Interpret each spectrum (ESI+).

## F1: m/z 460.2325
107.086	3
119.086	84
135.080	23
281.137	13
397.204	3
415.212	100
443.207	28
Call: Ion C25H34NO7+, likely [M+NH4]+ of C25H30O7; structure open. Retention time: 0.7 min.

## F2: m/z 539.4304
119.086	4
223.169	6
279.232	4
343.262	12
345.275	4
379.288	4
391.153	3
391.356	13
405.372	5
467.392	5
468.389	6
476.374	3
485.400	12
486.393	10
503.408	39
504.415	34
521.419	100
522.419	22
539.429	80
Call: Ion C32H59O6+, likely [M+H]+ of C32H58O6; structure open. Retention time: 1.4 min.
Structure candidates for C32H58O6 [M+H]+, most likely first: 13,20-dioxodotriacontanedioic acid, O=C(O)CCCCCCCCCCCC(=O)CCCCCCC(=O)CCCCCCCCCCCC(=O)O (11%) | other (89%)

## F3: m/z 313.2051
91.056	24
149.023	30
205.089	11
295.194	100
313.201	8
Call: Unassigned. Retention time: 2.2 min.

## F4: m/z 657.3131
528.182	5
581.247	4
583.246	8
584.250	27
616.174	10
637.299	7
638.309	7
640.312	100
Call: Ion C35H39F2N8O3+; neutral C35H38F2N8O3, RDBE 20; structure open. Retention time: 2.7 min.

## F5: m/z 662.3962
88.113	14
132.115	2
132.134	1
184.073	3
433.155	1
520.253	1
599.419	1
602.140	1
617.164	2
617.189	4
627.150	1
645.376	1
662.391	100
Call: Not annotated. Retention time: 2.9 min.

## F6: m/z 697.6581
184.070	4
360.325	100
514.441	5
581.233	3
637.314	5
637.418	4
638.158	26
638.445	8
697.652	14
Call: Ion formula C44H86N2NaO2+; adduct and structure open. Another ion of the same compound would help confirm this. Retention time: 4.5 min.

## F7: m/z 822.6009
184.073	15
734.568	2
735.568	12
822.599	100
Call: Ion C47H85NO8P+, likely [M+H]+ of C47H84NO8P; structure open. Likely class: Glycerophospholipids. Retention time: 6.5 min.

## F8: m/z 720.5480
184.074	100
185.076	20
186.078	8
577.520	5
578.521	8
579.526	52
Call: Ion formula C39H79NO8P+; adduct and structure open. Retention time: 6.8 min.

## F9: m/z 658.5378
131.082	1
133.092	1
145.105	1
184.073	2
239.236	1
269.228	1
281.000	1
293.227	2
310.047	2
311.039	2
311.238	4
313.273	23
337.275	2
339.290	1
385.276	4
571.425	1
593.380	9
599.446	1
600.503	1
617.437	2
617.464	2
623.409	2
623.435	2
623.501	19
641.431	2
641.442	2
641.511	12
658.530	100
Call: Lipid: DG 16:0_22:6 (C41H68O5, [M+NH4]+). Retention time: 7.4 min.

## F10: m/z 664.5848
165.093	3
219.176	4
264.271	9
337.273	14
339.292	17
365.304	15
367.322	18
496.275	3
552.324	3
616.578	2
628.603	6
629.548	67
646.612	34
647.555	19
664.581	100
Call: The ion is best explained as C41H78NO5+. Retention time: 8.1 min.

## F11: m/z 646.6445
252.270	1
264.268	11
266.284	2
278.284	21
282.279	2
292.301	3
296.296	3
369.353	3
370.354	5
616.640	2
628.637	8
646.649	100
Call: Ion C43H84NO2+, likely [M+H-H2O]+ of C43H85NO3; structure open. Likely class: Sphingolipids. Retention time: 9.0 min.

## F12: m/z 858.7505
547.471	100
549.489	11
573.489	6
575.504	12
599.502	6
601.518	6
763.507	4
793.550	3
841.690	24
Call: Ion C54H100NO6+, likely [M+NH4]+ of C54H96O6; structure open. Likely class: Glycerolipids. Retention time: 9.4 min.

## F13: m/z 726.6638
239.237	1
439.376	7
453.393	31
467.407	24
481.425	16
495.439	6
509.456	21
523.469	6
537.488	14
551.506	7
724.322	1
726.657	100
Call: Tentative composition C44H88NO6+. Retention time: 9.6 min.

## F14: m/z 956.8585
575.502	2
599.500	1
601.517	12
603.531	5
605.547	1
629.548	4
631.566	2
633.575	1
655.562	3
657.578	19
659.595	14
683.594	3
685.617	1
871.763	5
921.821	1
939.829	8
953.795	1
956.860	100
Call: Ion formula C61H114NO6+; adduct and structure open. Likely class: Glycerolipids. Retention time: 10.8 min.

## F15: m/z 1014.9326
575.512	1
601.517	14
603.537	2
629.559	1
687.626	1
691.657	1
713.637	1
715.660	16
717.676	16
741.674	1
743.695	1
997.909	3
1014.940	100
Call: Tentative composition C65H124NO6+. Retention time: 11.6 min.

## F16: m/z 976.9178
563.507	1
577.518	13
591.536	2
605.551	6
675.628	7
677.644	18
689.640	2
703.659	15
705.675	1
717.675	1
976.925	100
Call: Ion C62H122NO6+, likely [M+NH4]+ of C62H118O6; structure open. Likely class: Glycerolipids. Retention time: 11.7 min.

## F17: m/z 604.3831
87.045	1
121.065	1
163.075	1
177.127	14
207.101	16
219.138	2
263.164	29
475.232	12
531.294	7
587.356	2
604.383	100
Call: Ion formula C34H54NO8+; adduct and structure open. Likely class: Benzene and substituted derivatives. Retention time: 19.1 min.

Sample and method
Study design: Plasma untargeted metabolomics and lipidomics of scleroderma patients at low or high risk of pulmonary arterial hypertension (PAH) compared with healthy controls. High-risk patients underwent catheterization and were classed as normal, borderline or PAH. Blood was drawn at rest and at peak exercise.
Run type: pooled QC
Method: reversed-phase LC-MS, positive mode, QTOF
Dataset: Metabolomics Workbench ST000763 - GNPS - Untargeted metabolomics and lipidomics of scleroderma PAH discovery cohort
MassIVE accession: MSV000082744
